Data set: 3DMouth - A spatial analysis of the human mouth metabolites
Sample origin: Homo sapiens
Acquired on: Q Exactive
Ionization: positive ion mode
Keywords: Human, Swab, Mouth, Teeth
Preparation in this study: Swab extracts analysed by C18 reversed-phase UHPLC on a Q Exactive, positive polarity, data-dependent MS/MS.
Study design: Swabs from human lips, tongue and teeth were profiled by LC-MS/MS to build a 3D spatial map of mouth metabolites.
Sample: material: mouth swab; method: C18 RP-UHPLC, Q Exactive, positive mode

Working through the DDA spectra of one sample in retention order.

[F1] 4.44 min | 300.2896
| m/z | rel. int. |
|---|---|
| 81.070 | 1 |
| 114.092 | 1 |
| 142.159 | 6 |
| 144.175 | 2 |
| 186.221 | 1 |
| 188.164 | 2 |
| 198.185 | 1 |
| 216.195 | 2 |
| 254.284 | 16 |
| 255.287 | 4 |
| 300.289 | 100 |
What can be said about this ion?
C18H38NO2+; most likely C18H37NO2 as [M+H]+. No structure assigned.
Peak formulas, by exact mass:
m/z 81.070 C6H9+
m/z 114.092 C6H12NO+
m/z 142.159 C9H20N+
m/z 144.175 C9H22N+
m/z 186.221 C12H28N+
m/z 188.164 C10H22NO2+
m/z 198.185 C12H24NO+
m/z 216.195 C12H26NO2+ (C6H12 lost)
m/z 254.284 C17H36N+ (CH2O2 lost)
m/z 300.289 C18H38NO2+ (precursor)
Ranked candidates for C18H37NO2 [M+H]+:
0.30 2-(octylamino)decanoic acid, CCCCCCCCNC(CCCCCCCC)C(=O)O
0.06 2-(heptylamino)undecanoic acid, CCCCCCCCCC(NCCCCCCC)C(=O)O
0.06 6-(dodecylamino)hexanoic acid, CCCCCCCCCCCCNCCCCCC(=O)O
0.06 2-(hexylamino)dodecanoic acid, CCCCCCCCCCC(NCCCCCC)C(=O)O
0.05 CCCCCCCCCCCCNC(C(=O)O)C(C)CC
0.47 other

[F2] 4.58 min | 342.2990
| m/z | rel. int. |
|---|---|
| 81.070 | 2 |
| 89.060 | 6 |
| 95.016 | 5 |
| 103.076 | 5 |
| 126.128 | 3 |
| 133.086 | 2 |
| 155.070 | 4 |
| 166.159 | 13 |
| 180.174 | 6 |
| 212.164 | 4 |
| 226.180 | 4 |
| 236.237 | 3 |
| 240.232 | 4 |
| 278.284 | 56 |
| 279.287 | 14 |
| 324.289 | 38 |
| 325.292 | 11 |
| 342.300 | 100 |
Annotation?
C20H40NO3+; most likely C20H39NO3 as [M+H]+. No structure assigned.
Peak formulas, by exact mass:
m/z 81.070 C6H9+
m/z 103.076 C5H11O2+
m/z 126.128 C8H16N+
m/z 166.159 C11H20N+
m/z 180.174 C12H22N+
m/z 212.164 C12H22NO2+
m/z 226.180 C13H24NO2+
m/z 236.237 C16H30N+
m/z 240.232 C15H30NO+
m/z 278.284 C19H36N+ (CH2O2 + H2O lost)
m/z 324.289 C20H38NO2+ (H2O lost)
m/z 342.300 C20H40NO3+ (precursor)

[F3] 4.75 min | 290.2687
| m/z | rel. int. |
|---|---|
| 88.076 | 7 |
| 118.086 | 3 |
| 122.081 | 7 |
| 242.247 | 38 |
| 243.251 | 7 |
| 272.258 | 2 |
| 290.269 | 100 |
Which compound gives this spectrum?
C16H36NO3+; most likely C16H35NO3 as [M+H]+. No structure assigned.
Peak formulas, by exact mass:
m/z 88.076 C4H10NO+
m/z 118.086 C5H12NO2+
m/z 122.081 C4H12NO3+
m/z 242.247 C15H32NO+ (CH4O2 lost)
m/z 272.258 C16H34NO2+ (H2O lost)
m/z 290.269 C16H36NO3+ (precursor)
Ranked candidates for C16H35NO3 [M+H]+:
0.46 N,N-bis(2-hydroxyethyl)dodecan-1-amine oxide, CCCCCCCCCCCC[N+]([O-])(CCO)CCO
0.54 other

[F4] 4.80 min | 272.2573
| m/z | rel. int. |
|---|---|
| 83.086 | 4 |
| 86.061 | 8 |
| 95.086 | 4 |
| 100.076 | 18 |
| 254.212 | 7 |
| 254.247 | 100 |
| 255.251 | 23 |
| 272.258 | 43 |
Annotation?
C16H34NO2+; most likely C16H33NO2 as [M+H]+. No structure assigned.
Peak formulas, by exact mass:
m/z 83.086 C6H11+
m/z 86.061 C4H8NO+
m/z 95.086 C7H11+
m/z 100.076 C5H10NO+
m/z 254.247 C16H32NO+ (H2O lost)
m/z 272.258 C16H34NO2+ (precursor)
Ranked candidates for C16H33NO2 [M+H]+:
0.11 CCCCCCCCCCCCN1CCOC(O)C1 (in silico)
0.89 other

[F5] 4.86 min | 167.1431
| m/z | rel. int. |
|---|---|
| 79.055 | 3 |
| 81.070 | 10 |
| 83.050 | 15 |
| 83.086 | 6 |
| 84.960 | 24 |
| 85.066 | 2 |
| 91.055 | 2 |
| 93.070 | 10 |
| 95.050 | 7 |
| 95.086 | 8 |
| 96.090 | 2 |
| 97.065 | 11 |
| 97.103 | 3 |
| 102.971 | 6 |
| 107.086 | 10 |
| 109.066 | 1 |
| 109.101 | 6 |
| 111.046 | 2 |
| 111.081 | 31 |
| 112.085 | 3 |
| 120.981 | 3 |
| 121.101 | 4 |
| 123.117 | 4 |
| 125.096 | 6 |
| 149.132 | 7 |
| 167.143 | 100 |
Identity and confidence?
The ion is C11H19O+.
Peak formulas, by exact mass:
m/z 79.055 C6H7+ (C5H12O lost)
m/z 81.070 C6H9+ (C5H10O lost)
m/z 83.050 C5H7O+ (C6H12 lost)
m/z 83.086 C6H11+ (C5H8O lost)
m/z 91.055 C7H7+ (C4H12O lost)
m/z 93.070 C7H9+ (C4H10O lost)
m/z 95.050 C6H7O+ (C5H12 lost)
m/z 95.086 C7H11+ (C4H8O lost)
m/z 97.065 C6H9O+ (C5H10 lost)
m/z 107.086 C8H11+ (C3H8O lost)
m/z 109.101 C8H13+ (C3H6O lost)
m/z 111.081 C7H11O+ (C4H8 lost)
m/z 121.101 C9H13+ (C2H6O lost)
m/z 123.117 C9H15+ (C2H4O lost)
m/z 125.096 C8H13O+ (C3H6 lost)
m/z 149.132 C11H17+ (H2O lost)
m/z 167.143 C11H19O+ (precursor)
Ranked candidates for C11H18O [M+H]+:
0.21 2,4-Undecadienal, CCCCCCC=CC=CC=O
0.08 undeca-1,4-dien-3-one, C=CC(=O)C=CCCCCCC
0.71 other

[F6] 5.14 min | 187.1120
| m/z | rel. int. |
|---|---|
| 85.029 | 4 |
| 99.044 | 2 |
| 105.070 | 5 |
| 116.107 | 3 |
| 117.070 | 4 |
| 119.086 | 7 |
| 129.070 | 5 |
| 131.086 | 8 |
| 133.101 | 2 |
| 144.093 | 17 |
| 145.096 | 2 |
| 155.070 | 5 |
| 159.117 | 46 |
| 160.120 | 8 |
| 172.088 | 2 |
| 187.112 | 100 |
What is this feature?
Ion formula probably C13H15O+.
Peak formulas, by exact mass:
m/z 105.070 C8H9+ (C5H6O lost)
m/z 117.070 C9H9+ (C4H6O lost)
m/z 119.086 C9H11+ (C4H4O lost)
m/z 129.070 C10H9+ (C3H6O lost)
m/z 131.086 C10H11+ (C3H4O lost)
m/z 133.101 C10H13+ (C3H2O lost)
m/z 144.093 C11H12+•
m/z 159.117 C12H15+ (CO lost)
m/z 187.112 C13H15O+ (precursor)

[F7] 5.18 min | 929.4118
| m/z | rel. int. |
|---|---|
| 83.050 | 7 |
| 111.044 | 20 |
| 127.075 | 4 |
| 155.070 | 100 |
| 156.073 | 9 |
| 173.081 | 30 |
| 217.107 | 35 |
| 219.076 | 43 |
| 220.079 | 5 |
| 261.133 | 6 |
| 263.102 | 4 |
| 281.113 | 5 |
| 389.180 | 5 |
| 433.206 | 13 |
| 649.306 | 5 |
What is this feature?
No annotation.

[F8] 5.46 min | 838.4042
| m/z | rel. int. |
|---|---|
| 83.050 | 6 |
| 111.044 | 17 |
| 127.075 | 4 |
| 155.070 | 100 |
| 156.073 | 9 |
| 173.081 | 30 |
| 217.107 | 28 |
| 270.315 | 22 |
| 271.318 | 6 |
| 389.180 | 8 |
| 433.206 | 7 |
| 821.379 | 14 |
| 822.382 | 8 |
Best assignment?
The ion is C38H64NO19+.
Peak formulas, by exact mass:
m/z 83.050 C5H7O+
m/z 111.044 C6H7O2+
m/z 127.075 C7H11O2+
m/z 173.081 C8H13O4+
m/z 217.107 C10H17O5+
m/z 270.315 C18H40N+
m/z 389.180 C18H29O9+
m/z 433.206 C20H33O10+
m/z 821.379 C38H61O19+ (NH3 lost)

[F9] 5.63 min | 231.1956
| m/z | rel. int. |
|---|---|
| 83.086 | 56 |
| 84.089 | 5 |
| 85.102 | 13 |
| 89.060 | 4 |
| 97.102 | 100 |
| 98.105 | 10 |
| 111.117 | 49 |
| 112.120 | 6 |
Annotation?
C13H27O3+; most likely C13H26O3 as [M+H]+. No structure assigned.
Peak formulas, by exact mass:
m/z 83.086 C6H11+
m/z 85.102 C6H13+
m/z 97.102 C7H13+
m/z 111.117 C8H15+
Ranked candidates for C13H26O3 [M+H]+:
0.10 2-hydroxydodecyl formate, CCCCCCCCCCC(O)COC=O
0.03 Tridecanoic acid, 2-hydroxy-, (2R)-, CCCCCCCCCCCC(O)C(=O)O
0.87 other

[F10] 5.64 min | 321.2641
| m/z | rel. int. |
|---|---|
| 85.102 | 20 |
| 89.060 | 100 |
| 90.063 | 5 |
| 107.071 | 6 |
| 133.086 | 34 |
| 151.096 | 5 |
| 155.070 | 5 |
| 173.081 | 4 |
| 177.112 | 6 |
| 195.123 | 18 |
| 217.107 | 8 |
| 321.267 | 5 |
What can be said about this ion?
C17H37O5+; most likely C17H36O5 as [M+H]+. No structure assigned.
Peak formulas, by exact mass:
m/z 85.102 C6H13+
m/z 107.071 C4H11O3+
m/z 151.096 C6H15O4+
m/z 195.123 C8H19O5+
m/z 321.267 C17H37O5+ (precursor)
Ranked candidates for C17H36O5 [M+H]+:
0.49 2-[2-[2-(2-nonoxyethoxy)ethoxy]ethoxy]ethanol, CCCCCCCCCOCCOCCOCCOCCO
0.04 2-[2-[2-[2-(7-methyloctoxy)ethoxy]ethoxy]ethoxy]ethanol, CC(C)CCCCCCOCCOCCOCCOCCO
0.04 2-[2-[2-[2-(2-methyloctoxy)ethoxy]ethoxy]ethoxy]ethanol, CCCCCCC(C)COCCOCCOCCOCCO
0.04 2-[2-[2-[2-(3-methyloctoxy)ethoxy]ethoxy]ethoxy]ethanol, CCCCCC(C)CCOCCOCCOCCOCCO
0.03 2-[2-[2-[2-(6-methyloctoxy)ethoxy]ethoxy]ethoxy]ethanol, CCC(C)CCCCCOCCOCCOCCOCCO
0.36 other

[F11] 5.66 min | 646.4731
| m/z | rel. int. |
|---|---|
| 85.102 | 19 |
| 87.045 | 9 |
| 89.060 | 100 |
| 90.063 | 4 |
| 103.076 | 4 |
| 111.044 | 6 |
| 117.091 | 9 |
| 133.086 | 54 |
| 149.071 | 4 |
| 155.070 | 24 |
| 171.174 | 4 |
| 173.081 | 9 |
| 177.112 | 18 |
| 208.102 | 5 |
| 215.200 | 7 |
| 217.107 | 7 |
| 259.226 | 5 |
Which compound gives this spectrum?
C31H68NO12+; most likely C31H64O12 as [M+NH4]+. No structure assigned. Likely class: Organooxygen compounds.
Peak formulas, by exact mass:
m/z 85.102 C6H13+
m/z 87.045 C4H7O2+
m/z 89.060 C4H9O2+
m/z 103.076 C5H11O2+
m/z 111.044 C6H7O2+
m/z 117.091 C6H13O2+
m/z 133.086 C6H13O3+
m/z 171.174 C11H23O+
m/z 173.081 C8H13O4+
m/z 177.112 C8H17O4+
m/z 215.200 C13H27O2+
m/z 217.107 C10H17O5+
m/z 259.226 C15H31O3+
Ranked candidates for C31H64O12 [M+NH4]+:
0.45 CCCCCCCCCOCCOCCOCCOCCOCCOCCOCCOCCOCCOCCOCCO
0.55 other

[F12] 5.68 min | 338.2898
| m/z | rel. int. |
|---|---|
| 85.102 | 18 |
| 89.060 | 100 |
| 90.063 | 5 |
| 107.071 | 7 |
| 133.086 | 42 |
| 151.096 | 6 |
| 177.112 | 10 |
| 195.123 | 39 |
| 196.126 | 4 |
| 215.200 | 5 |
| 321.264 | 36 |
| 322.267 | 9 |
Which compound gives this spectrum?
C17H40NO5+; most likely C17H36O5 as [M+NH4]+. No structure assigned.
Peak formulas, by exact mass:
m/z 85.102 C6H13+
m/z 107.071 C4H11O3+
m/z 151.096 C6H15O4+
m/z 195.123 C8H19O5+
m/z 321.264 C17H37O5+ (NH3 lost)
Ranked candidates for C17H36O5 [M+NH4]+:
0.34 2-[2-[2-(2-nonoxyethoxy)ethoxy]ethoxy]ethanol, CCCCCCCCCOCCOCCOCCOCCO
0.06 2-[2-[2-[2-(7-methyloctoxy)ethoxy]ethoxy]ethoxy]ethanol, CC(C)CCCCCCOCCOCCOCCOCCO
0.60 other

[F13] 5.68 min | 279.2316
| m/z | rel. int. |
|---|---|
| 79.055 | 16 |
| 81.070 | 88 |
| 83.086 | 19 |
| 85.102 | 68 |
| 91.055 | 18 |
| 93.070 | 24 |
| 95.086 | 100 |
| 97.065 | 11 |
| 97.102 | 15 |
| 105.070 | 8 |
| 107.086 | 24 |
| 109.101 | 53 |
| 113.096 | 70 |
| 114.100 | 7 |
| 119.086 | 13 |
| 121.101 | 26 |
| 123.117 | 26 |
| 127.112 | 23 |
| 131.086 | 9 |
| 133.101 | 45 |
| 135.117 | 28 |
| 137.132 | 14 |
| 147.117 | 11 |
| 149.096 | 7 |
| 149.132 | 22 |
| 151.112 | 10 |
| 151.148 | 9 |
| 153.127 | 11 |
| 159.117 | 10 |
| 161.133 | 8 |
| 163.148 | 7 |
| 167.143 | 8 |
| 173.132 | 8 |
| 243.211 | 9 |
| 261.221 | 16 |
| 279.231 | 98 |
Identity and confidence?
The ion is C18H31O2+.
Peak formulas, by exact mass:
m/z 79.055 C6H7+
m/z 81.070 C6H9+
m/z 83.086 C6H11+
m/z 85.102 C6H13+
m/z 91.055 C7H7+
m/z 93.070 C7H9+
m/z 95.086 C7H11+
m/z 97.065 C6H9O+
m/z 97.102 C7H13+
m/z 105.070 C8H9+
m/z 107.086 C8H11+
m/z 109.101 C8H13+
m/z 113.096 C7H13O+
m/z 119.086 C9H11+
m/z 121.101 C9H13+
m/z 123.117 C9H15+
m/z 127.112 C8H15O+
m/z 131.086 C10H11+
m/z 133.101 C10H13+
m/z 135.117 C10H15+
m/z 137.132 C10H17+
m/z 147.117 C11H15+
m/z 149.096 C10H13O+
m/z 149.132 C11H17+
m/z 151.112 C10H15O+
m/z 151.148 C11H19+
m/z 153.127 C10H17O+
m/z 161.133 C12H17+
m/z 163.148 C12H19+
m/z 167.143 C11H19O+
m/z 243.211 C18H27+ (2 H2O lost)
m/z 261.221 C18H29O+ (H2O lost)
m/z 279.231 C18H31O2+ (precursor)

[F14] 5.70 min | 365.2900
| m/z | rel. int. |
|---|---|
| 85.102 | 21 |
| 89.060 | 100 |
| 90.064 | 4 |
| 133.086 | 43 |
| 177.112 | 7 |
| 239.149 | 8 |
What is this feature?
C19H41O6+; most likely C19H40O6 as [M+H]+. No structure assigned. Likely class: Organooxygen compounds.
Peak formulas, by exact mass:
m/z 85.102 C6H13+
m/z 89.060 C4H9O2+
m/z 133.086 C6H13O3+
m/z 177.112 C8H17O4+
m/z 239.149 C10H23O6+
Ranked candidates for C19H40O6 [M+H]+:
0.44 3,6,9,12,15-Pentaoxatetracosan-1-ol, CCCCCCCCCOCCOCCOCCOCCOCCO
0.06 CCCCCC(C)CCOCCOCCOCCOCCOCCO
0.04 CCCCCCC(C)COCCOCCOCCOCCOCCO
0.04 CC(C)CCCCCCOCCOCCOCCOCCOCCO
0.03 CCC(C)CCCCCOCCOCCOCCOCCOCCO
0.39 other

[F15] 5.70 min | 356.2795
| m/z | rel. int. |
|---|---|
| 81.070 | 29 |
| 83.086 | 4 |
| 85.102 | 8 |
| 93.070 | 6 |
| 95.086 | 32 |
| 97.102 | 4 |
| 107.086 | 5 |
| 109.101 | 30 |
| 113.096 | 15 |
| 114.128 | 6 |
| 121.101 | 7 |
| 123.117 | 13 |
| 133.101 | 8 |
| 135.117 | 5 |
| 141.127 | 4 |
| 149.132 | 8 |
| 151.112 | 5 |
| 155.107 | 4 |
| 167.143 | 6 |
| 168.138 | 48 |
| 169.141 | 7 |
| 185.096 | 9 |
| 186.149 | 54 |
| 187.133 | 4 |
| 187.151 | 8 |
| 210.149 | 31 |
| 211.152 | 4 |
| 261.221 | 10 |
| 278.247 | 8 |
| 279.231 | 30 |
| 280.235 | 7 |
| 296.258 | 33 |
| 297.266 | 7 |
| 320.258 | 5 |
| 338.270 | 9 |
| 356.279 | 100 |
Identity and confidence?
The ion is C20H38NO4+.
Peak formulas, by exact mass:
m/z 81.070 C6H9+
m/z 83.086 C6H11+
m/z 85.102 C6H13+
m/z 93.070 C7H9+
m/z 95.086 C7H11+
m/z 97.102 C7H13+
m/z 107.086 C8H11+
m/z 109.101 C8H13+
m/z 113.096 C7H13O+
m/z 114.128 C7H16N+
m/z 121.101 C9H13+
m/z 123.117 C9H15+
m/z 133.101 C10H13+
m/z 135.117 C10H15+
m/z 141.127 C9H17O+
m/z 149.132 C11H17+
m/z 151.112 C10H15O+
m/z 155.107 C9H15O2+
m/z 167.143 C11H19O+
m/z 168.138 C10H18NO+
m/z 185.096 C13H13O+
m/z 186.149 C10H20NO2+
m/z 187.133 C10H19O3+
m/z 210.149 C12H20NO2+
m/z 261.221 C18H29O+ (C2H9NO3 lost)
m/z 278.247 C18H32NO+ (C2H6O3 lost)
m/z 279.231 C18H31O2+ (C2H7NO2 lost)
m/z 296.258 C18H34NO2+ (C2H4O2 lost)
m/z 320.258 C20H34NO2+ (2 H2O lost)
m/z 338.270 C20H36NO3+ (H2O lost)
m/z 356.279 C20H38NO4+ (precursor)

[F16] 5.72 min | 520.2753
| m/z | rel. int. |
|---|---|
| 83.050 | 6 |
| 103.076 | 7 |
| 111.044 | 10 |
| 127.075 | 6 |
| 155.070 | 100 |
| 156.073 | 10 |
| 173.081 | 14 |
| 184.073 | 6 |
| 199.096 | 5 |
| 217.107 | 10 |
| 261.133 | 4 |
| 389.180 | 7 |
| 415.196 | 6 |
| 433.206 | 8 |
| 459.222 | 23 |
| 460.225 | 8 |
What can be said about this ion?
C24H42NO11+; most likely C24H38O11 as [M+NH4]+. No structure assigned.
Peak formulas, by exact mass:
m/z 83.050 C5H7O+
m/z 103.076 C5H11O2+
m/z 111.044 C6H7O2+
m/z 127.075 C7H11O2+
m/z 173.081 C8H13O4+
m/z 199.096 C10H15O4+
m/z 217.107 C10H17O5+
m/z 261.133 C12H21O6+
m/z 389.180 C18H29O9+
m/z 415.196 C20H31O9+
m/z 433.206 C20H33O10+ (C4H9NO lost)
m/z 459.222 C22H35O10+ (C2H7NO lost)

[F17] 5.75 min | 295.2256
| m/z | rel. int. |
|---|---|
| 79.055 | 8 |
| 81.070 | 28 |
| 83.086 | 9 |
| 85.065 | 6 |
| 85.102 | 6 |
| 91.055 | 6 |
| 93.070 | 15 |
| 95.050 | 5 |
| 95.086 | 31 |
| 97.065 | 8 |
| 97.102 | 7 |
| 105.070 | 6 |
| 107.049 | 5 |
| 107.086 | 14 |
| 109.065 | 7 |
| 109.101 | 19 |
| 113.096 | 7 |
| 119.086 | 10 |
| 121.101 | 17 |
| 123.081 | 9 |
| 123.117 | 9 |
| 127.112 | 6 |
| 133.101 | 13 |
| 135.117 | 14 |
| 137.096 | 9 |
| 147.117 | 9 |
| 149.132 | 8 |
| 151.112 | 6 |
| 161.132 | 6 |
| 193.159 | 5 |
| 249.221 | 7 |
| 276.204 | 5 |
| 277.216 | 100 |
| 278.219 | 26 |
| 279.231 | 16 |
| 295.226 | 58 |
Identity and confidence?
C18H31O3+; most likely C18H30O3 as [M+H]+. No structure assigned.
Peak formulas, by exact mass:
m/z 79.055 C6H7+
m/z 81.070 C6H9+
m/z 83.086 C6H11+
m/z 85.065 C5H9O+
m/z 85.102 C6H13+
m/z 91.055 C7H7+
m/z 93.070 C7H9+
m/z 95.050 C6H7O+
m/z 95.086 C7H11+
m/z 97.065 C6H9O+
m/z 97.102 C7H13+
m/z 105.070 C8H9+
m/z 107.049 C7H7O+
m/z 107.086 C8H11+
m/z 109.065 C7H9O+
m/z 109.101 C8H13+
m/z 113.096 C7H13O+
m/z 119.086 C9H11+
m/z 121.101 C9H13+
m/z 123.081 C8H11O+
m/z 123.117 C9H15+
m/z 127.112 C8H15O+
m/z 133.101 C10H13+
m/z 135.117 C10H15+
m/z 137.096 C9H13O+
m/z 147.117 C11H15+
m/z 149.132 C11H17+
m/z 151.112 C10H15O+
m/z 161.132 C12H17+
m/z 193.159 C13H21O+
m/z 249.221 C17H29O+ (CH2O2 lost)
m/z 277.216 C18H29O2+ (H2O lost)
m/z 295.226 C18H31O3+ (precursor)

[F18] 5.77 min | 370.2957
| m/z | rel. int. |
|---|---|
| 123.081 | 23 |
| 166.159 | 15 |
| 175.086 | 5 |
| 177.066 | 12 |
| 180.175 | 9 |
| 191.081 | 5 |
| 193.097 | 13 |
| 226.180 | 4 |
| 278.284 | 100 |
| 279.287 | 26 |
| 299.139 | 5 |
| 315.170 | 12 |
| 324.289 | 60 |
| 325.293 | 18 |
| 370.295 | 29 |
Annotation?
The ion is C21H40NO4+.
Peak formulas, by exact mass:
m/z 123.081 C8H11O+
m/z 166.159 C11H20N+
m/z 180.175 C12H22N+
m/z 226.180 C13H24NO2+
m/z 278.284 C19H36N+ (C2H4O4 lost)
m/z 324.289 C20H38NO2+ (CH2O2 lost)
m/z 370.295 C21H40NO4+ (precursor)
